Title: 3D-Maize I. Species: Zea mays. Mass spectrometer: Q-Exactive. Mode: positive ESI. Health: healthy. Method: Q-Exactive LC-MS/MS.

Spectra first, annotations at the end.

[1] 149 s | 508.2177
91.0547 2
93.0340 13 C6H5O+
93.0704 3
106.0417 10
121.0650 16 C8H9O+
125.0598 8 C7H9O2+
149.0597 44 C9H9O2+
150.0632 5
151.0753 3
153.0909 15 C9H13O2+
163.0389 8 C9H7O3+
177.0546 36 C10H9O3+
178.0580 4
181.0858 32 C10H13O3+
182.0893 4
191.0702 3
209.0808 100 C11H13O4+
210.0843 15
[2] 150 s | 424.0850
127.0407 5
161.0471 5
161.0621 11
163.0414 5
169.0473 20 C6H10NaO4+
177.0574 5
193.0860 7 C11H13O3+
203.0526 10 C6H12NaO6+
213.0369 100 C7H10NaO6+
214.0407 8
215.0717 4 C13H11O3+
231.0514 26 C9H11O7+
245.1211 5
259.0423 37 C8H12NaO8+
260.0501 6
263.0954 5
407.0839 9
424.0844 15 C16H19NNaO11+ precursor
[3] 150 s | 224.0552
95.0496 8 C6H7O+
110.0604 8 C6H8NO+
119.0494 8 C8H7O+
122.0602 6 C7H8NO+
123.0443 9 C7H7O2+
137.0472 23 C7H7NO2+•
147.0440 12 C9H7O2+
153.0547 7 C8H9O3+
166.0499 68 C8H8NO3+
175.0389 24
180.0654 14 C9H10NO3+
181.0368 10 C8H7NO4+•
192.0419 6
196.0604 100 C9H10NO4+
197.0638 12
207.0652 28
208.0600 20
224.0549 15 C10H10NO5+ precursor
[4] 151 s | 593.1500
163.0389 41 C9H7O3+
166.0498 67
177.0548 30 C10H9O3+
194.0449 31
271.0595 38
287.0547 100 C15H11O6+
295.0653 39
313.0761 31
325.0703 59 C18H13O6+
337.0701 60
349.0696 32
353.0658 43 C19H13O7+
379.0811 94 C21H15O7+
391.0800 47
409.0927 31 C22H17O8+
425.0878 32 C22H17O9+
539.1193 48 C27H23O12+
557.1282 33 C27H25O13+
[5] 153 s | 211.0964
91.0547 5 C7H7+
93.0704 6 C7H9+
95.0496 6 C6H7O+
110.0605 8
121.0651 13 C8H9O+
123.0443 5 C7H7O2+
138.0552 4
149.0597 35 C9H9O2+
150.0633 4
161.0596 5 C10H9O2+
166.0500 24
166.0636 5
167.0703 100 C9H11O3+
168.0737 12
181.0859 36 C10H13O3+
182.0894 6
194.0448 19
211.0962 6 C11H15O4+ precursor

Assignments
1 (508.2177): Ion C25H34NO10+, likely [M+NH4]+ of C25H30O10; structure open.
2 (424.0850): Ion C16H19NNaO11+, likely [M+Na]+ of C16H19NO11; structure open. This ion alone may not settle the call.
3 (224.0552): Composition C10H10NO5+; not identified further.
4 (593.1500): Ion C27H29O15+, likely [M+H]+ of C27H28O15; structure open.
5 (211.0964): Composition C11H15O4+; not identified further.
